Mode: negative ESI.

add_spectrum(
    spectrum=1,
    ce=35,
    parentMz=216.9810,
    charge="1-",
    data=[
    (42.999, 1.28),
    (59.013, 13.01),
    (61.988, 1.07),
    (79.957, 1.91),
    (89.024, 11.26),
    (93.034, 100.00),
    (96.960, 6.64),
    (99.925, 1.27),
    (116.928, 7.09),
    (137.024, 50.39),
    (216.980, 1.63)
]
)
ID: Likely formula C7H6O6S ([M-H]-, ion C7H5O6S-). Likely class: Organic sulfuric acids and derivatives. It comes off at 381 s.

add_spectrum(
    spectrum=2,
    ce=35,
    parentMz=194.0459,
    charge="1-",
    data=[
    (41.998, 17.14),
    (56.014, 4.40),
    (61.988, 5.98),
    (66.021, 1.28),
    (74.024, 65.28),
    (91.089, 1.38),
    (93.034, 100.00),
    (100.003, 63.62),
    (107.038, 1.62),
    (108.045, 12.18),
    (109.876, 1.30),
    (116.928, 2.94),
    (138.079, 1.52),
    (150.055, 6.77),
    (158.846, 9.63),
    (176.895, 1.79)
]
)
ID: Ion formula C9H8NO4-; adduct and structure open. Likely class: Carboxylic acids and derivatives. It comes off at 383 s.

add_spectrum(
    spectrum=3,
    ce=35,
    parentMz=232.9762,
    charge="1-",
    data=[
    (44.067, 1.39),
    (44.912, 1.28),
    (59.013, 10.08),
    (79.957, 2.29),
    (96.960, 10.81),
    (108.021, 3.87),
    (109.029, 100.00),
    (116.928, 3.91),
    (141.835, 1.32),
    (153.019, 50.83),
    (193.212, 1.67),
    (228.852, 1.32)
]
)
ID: Ion formula C7H5O7S-; adduct and structure open. Likely class: Organic sulfuric acids and derivatives. It comes off at 383 s.

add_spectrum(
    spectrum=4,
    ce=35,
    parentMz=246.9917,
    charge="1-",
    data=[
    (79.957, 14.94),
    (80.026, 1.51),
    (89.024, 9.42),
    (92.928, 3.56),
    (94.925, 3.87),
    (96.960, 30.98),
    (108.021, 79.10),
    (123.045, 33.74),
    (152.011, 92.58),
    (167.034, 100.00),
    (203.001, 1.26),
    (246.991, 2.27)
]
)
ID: Likely formula C8H8O7S ([M-H]-, ion C8H7O7S-). Likely class: Benzene and substituted derivatives. It comes off at 384 s.
Structure candidates for C8H8O7S [M-H]-, most likely first: vanillic acid sulfateacid lactone, COc1cc(C(=O)O)ccc1OS(=O)(=O)O (0.19); 4-methoxy-3-(sulfooxy)benzoic acid, COc1ccc(C(=O)O)cc1OS(=O)(=O)O (0.16); something else (0.65)

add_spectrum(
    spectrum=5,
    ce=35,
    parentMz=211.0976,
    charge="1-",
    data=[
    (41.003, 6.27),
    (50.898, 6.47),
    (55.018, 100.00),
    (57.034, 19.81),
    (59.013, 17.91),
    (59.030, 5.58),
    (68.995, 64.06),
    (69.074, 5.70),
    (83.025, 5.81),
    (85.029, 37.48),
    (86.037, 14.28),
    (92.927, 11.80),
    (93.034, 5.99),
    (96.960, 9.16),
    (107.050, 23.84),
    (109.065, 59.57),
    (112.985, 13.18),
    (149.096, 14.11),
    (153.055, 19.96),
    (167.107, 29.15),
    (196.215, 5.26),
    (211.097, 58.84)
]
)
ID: Likely formula C11H16O4 ([M-H]-, ion C11H15O4-). It comes off at 395 s.

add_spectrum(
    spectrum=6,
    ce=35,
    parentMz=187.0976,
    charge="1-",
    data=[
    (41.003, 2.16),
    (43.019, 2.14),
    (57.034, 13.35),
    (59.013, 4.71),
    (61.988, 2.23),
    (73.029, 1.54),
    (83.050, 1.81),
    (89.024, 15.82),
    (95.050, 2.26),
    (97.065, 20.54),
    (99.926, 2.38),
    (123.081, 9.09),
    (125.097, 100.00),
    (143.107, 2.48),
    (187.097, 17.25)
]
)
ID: [M-H]- of Azelaic acid (C9H16O4); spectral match. O=C(O)CCCCCCCC(=O)O Lipid shorthand: FA 9:1;O2. Compound class: Lipids and lipid-like molecules > Fatty Acyls. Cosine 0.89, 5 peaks. It comes off at 396 s.

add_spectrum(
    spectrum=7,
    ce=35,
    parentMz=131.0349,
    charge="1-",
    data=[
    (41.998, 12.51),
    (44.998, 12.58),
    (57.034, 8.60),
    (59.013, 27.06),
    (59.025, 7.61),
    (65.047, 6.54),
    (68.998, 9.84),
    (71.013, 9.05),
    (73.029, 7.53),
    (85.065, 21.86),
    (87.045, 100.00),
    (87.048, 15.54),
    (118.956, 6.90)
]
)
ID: Ion formula C5H7O4-; adduct and structure open. It comes off at 398 s.

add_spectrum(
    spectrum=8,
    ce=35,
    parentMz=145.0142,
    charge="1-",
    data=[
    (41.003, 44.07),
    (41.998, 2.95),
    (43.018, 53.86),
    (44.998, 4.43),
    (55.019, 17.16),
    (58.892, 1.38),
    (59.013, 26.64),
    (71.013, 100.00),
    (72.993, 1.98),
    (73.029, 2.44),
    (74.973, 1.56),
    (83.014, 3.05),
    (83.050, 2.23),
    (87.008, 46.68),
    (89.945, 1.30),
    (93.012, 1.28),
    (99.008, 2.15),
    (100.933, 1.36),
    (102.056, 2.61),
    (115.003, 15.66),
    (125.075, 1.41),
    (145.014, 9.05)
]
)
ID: Likely formula C5H6O5 ([M-H]-, ion C5H5O5-). It comes off at 400 s.
Structure candidates for C5H6O5 [M-H]-, most likely first: Dehydro-arabinono-1,4-lactone, O=C1OC(CO)C(O)=C1O (0.17); 4-hydroxy-2,5-dioxopentanoic acid, O=CC(O)CC(=O)C(=O)O (0.11); something else (0.72)

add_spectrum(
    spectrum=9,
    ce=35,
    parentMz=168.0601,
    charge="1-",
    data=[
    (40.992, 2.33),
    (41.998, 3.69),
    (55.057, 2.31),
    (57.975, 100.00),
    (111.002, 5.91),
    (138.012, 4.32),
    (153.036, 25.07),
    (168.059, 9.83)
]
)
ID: Likely formula C7H11N3S ([M-H]-, ion C7H10N3S-). It comes off at 401 s.

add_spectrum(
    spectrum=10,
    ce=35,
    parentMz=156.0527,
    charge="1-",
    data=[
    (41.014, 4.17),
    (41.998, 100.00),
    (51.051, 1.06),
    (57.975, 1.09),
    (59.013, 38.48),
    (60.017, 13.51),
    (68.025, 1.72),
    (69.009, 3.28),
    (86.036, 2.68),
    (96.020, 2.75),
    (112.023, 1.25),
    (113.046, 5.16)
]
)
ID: Likely formula C4H7N5O2 ([M-H]-, ion C4H6N5O2-). It comes off at 404 s.
Structure candidates for C4H7N5O2 [M-H]-, most likely first: 5-guanidinohydantoin, N=C(N)NC1NC(=O)NC1=O (0.06); 2,4-diamino-5-hydroxyimino-1,2-dihydropyrimidin-6-one, NC1=NC(N)NC(=O)C1=NO (0.05); something else (0.89)

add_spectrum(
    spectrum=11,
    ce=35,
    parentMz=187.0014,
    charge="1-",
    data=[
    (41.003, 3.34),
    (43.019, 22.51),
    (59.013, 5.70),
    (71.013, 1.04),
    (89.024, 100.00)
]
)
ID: C3H8O7P- fits the precursor and fragments; [M-H]- of C3H9O7P. Structure not assigned. It comes off at 411 s.

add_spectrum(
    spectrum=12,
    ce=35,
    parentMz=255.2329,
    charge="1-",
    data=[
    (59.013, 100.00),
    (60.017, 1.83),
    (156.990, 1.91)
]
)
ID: Likely formula C16H32O2 ([M-H]-, ion C16H31O2-). Likely class: Fatty Acyls. It comes off at 411 s.
Structure candidates for C16H32O2 [M-H]-, most likely first: Palmitic acid, CCCCCCCCCCCCCCCC(=O)O (0.30); Tetradecyl acetate, CCCCCCCCCCCCCCOC(C)=O (0.07); something else (0.63)

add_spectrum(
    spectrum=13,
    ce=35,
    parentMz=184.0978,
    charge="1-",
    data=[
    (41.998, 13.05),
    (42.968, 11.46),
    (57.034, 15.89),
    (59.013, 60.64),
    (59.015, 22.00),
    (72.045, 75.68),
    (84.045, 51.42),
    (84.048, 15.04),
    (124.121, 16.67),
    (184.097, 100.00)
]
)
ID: Likely formula C9H15NO3 ([M-H]-, ion C9H14NO3-). It comes off at 414 s.

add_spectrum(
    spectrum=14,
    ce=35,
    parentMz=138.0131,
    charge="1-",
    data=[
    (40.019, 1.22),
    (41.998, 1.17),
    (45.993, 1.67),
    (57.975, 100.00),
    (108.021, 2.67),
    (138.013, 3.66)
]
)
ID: Likely formula C5H5N3S ([M-H]-, ion C5H4N3S-). It comes off at 416 s.
Structure candidates for C5H5N3S [M-H]-, most likely first: pyrazine-2-carbothioamide, NC(=S)c1cnccn1 (0.10); something else (0.90)

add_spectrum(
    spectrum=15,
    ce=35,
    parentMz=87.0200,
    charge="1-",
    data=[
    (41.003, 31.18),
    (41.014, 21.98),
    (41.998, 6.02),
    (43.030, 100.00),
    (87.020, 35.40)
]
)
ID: Ion formula C2H3N2O2-; adduct and structure open. Likely class: Carboxylic acids and derivatives. It comes off at 418 s.

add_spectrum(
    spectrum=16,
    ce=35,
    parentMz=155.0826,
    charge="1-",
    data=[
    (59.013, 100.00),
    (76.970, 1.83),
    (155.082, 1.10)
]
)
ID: Ion formula C7H11N2O2-; adduct and structure open. It comes off at 422 s.

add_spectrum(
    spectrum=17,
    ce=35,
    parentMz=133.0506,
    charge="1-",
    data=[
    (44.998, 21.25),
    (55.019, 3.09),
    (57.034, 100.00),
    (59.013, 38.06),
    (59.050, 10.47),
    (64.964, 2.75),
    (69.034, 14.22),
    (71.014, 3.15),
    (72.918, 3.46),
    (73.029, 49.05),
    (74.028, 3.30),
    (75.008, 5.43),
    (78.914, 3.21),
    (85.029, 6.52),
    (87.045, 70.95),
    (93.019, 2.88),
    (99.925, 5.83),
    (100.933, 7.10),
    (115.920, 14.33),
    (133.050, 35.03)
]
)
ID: Ion formula C5H9O4-; adduct and structure open. It comes off at 426 s.

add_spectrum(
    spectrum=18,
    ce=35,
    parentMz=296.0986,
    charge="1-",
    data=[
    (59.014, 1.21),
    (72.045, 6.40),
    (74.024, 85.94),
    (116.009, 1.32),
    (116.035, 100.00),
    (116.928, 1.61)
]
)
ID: Tentative composition C10H18NO9-. It comes off at 429 s.

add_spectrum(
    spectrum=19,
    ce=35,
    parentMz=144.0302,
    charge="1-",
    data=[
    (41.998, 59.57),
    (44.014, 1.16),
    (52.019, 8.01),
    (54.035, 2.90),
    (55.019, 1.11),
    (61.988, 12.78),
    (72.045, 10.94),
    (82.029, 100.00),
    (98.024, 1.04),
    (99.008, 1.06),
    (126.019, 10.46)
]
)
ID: Ion formula C5H6NO4-; adduct and structure open. It comes off at 432 s.

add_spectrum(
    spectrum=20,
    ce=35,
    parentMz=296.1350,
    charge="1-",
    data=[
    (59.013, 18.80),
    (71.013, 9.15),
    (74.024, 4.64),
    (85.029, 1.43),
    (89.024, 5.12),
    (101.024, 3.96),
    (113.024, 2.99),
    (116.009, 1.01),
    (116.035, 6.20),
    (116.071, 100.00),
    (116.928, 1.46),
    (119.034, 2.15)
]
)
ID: Tentative composition C11H22NO8-. It comes off at 433 s.

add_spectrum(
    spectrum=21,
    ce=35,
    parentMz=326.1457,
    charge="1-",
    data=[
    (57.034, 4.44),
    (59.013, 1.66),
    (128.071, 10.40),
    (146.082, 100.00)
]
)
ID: Ion formula C12H24NO9-; adduct and structure open. It comes off at 433 s.

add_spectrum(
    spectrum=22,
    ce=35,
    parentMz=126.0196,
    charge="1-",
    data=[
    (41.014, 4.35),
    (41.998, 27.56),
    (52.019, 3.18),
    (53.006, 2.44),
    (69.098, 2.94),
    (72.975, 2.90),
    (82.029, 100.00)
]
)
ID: Likely formula C5H5NO3 ([M-H]-, ion C5H4NO3-). It comes off at 433 s.
Structure candidates for C5H5NO3 [M-H]-, most likely first: 5-oxo-1,2-dihydropyrrole-3-carboxylic acid, O=C1C=C(C(=O)O)CN1 (0.24); 1H-Pyrrole-2-carboxylic acid, 4,5-dihydro-5-oxo-, O=C1CC=C(C(=O)O)N1 (0.05); 4-isocyanatobut-2-enoic acid, O=C=NCC=CC(=O)O (0.04); something else (0.67)

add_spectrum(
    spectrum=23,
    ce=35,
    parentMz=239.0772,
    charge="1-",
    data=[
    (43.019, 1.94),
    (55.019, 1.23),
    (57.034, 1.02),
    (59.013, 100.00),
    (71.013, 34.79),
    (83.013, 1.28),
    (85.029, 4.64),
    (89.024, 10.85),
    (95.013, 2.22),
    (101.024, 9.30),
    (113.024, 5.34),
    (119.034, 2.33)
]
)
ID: Ion formula C8H15O8-; adduct and structure open. It comes off at 435 s.

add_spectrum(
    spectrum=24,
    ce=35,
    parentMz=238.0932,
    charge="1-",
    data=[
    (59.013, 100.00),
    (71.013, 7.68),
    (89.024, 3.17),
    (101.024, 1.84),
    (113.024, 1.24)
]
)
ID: Ion formula C8H16NO7-; adduct and structure open. It comes off at 443 s.

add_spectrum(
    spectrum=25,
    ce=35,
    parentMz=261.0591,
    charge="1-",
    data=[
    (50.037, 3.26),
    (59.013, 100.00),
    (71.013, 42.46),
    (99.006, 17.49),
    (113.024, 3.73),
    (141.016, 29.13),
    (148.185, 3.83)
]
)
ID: Ion formula C8H14NaO8-; adduct and structure open. Another ion of the same compound would help confirm this. It comes off at 443 s.

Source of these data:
Source: Homo sapiens
Mass spectrometer: Thermo Orbitrap Fusion Lumos Tribrid
Material: bone marrow serum
Time: day 28 after CAR T infusion
Treatment: CD19 CAR T cell therapy
Clinical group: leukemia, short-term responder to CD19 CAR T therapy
Method: HILIC negative
Run details: outcome: Short term responders
Data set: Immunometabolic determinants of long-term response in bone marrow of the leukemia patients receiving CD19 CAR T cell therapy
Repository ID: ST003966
